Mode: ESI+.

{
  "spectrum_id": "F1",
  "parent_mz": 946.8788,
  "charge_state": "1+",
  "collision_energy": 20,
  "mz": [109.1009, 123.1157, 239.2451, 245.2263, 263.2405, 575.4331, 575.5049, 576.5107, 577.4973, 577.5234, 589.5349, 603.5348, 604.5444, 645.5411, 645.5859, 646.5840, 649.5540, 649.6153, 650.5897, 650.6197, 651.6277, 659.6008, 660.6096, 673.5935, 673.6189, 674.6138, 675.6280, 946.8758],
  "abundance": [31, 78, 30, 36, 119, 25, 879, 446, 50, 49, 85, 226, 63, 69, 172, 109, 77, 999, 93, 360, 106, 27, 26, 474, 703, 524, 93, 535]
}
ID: The ion is C60H116NO6+. Class: Glycerolipids. (p = 0.99). RT 10.6 min.
Assigned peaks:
  575.5049 = C37H67O4+
  576.5107 = C37H68O4+•
  603.5348 = C39H71O4+
  649.6153 = C42H81O4+
  651.6277 = C42H83O4+
  675.6280 = C44H83O4+
  946.8758 = C60H116NO6+ precursor

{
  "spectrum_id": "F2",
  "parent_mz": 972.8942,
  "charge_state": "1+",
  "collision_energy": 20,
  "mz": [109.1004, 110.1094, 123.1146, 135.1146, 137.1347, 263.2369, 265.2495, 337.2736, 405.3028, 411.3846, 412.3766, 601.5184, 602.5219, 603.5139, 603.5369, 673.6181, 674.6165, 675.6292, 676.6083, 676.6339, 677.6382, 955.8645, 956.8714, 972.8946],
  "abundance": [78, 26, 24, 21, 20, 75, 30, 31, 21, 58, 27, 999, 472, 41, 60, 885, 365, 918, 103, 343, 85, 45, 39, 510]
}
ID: The ion is C62H118NO6+. Class: Glycerolipids. (p = 1.00). RT 10.6 min.
Assigned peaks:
  109.1004 = C8H13+
  263.2369 = C18H31O+
  411.3846 = C26H51O3+
  601.5184 = C39H69O4+
  603.5369 = C39H71O4+
  675.6292 = C44H83O4+
  955.8645 = C62H115O6+ (loss of NH3)
  972.8946 = C62H118NO6+ precursor

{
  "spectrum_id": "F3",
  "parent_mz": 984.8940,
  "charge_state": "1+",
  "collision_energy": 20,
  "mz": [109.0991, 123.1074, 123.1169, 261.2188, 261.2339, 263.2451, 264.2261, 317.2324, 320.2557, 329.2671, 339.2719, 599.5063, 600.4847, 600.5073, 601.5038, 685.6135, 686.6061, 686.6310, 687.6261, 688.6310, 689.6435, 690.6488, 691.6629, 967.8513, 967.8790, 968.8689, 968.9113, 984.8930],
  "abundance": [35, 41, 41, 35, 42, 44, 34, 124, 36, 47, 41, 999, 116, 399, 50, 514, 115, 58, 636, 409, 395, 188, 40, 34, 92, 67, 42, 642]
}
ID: [M+NH4]+ of TG 60:4, C63H114O6 (rule-based lipid annotation). RT 10.6 min.
Assigned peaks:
  123.1169 = C9H15+
  317.2324 = C17H33O5+
  329.2671 = C19H37O4+
  599.5063 = C39H67O4+
  685.6135 = C45H81O4+
  686.6061 = C44H80NO4+
  686.6310 = C41H84NO6+
  687.6261 = C45H83O4+
  689.6435 = C45H85O4+
  968.8689 = C62H114NO6+ (loss of CH4)
  984.8930 = C63H118NO6+ precursor

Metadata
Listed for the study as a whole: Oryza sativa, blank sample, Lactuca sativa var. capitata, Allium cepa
MS platform: Waters Xevo G2 Q-Tof
Run details: biomaterial provider: NARO Genebank; cultivar: Masshokutou; organism: Glycine max; tissue: seed; bio material: MAFF:JP27603
Dataset: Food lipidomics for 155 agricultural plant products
